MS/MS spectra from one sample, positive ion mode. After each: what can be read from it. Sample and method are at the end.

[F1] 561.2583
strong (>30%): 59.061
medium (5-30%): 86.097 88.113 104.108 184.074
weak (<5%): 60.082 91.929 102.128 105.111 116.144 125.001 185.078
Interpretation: Best formula C33H34F2N2O4 as [M+H]+; not identified further. Retention 2.5 min.
Peak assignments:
  59.061 = C2H7N2+
  86.097 = C5H12N+
  88.113 = C5H14N+
  104.108 = C5H14NO+
  116.144 = C7H18N+

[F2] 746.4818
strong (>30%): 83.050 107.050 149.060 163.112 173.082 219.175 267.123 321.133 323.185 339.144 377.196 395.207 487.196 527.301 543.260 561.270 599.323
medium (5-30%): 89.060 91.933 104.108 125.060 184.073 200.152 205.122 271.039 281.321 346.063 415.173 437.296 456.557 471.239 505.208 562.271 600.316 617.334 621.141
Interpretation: Likely formula C42H64O10 ([M+NH4]+, ion C42H68NO10+). (p = 0.96). Retention 4.1 min.
Possible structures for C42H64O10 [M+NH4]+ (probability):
  0.08 CC(C)(C)c1cc(CCC(=O)OCC(CO)(COC(=O)CCO)COC(=O)CCc2cc(C(C)(C)C)c(O)c(C(C)(C)C)c2)cc(C(C)(C)C)c1O (in silico)
  0.07 CC(C)(C)c1cc(CCC(=O)OCC(CO)(COCCC(=O)O)COC(=O)CCc2cc(C(C)(C)C)c(O)c(C(C)(C)C)c2)cc(C(C)(C)C)c1O (in silico)
  0.85 none of these
Peak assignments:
  83.050 = C5H7O+
  107.050 = C7H7O+
  125.060 = C7H9O2+
  149.060 = C9H9O2+
  163.112 = C11H15O+
  173.082 = C8H13O4+
  219.175 = C15H23O+
  267.123 = C14H19O5+
  281.321 = C20H41+
  321.133 = C17H21O6+
  323.185 = C18H27O5+
  339.144 = C17H23O7+
  377.196 = C21H29O6+
  395.207 = C21H31O7+
  471.239 = C27H35O7+
  505.208 = C26H33O10+
  527.301 = C31H43O7+
  561.270 = C30H41O10+
  617.334 = C34H49O10+

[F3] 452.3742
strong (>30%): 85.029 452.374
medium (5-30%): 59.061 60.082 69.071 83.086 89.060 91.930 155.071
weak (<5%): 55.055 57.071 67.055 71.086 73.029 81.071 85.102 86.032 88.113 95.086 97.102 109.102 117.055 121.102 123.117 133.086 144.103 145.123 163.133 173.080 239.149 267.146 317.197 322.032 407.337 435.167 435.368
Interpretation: The ion is C27H50NO4+. Likely class: Fatty Acyls. (p = 1.00). Retention 4.3 min.
Peak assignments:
  57.071 = C4H9+
  60.082 = C3H10N+
  69.071 = C5H9+
  71.086 = C5H11+
  83.086 = C6H11+
  85.029 = C4H5O2+
  144.103 = C7H14NO2+
  155.071 = C8H11O3+
  452.374 = C27H50NO4+ (precursor)

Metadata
Organism: Homo sapiens
Acquired on: Q-Exactive
Preparation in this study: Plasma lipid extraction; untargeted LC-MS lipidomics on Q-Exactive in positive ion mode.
Clinical group: normal control
Material: plasma
Method: positive mode LC-MS, Q-Exactive
Title: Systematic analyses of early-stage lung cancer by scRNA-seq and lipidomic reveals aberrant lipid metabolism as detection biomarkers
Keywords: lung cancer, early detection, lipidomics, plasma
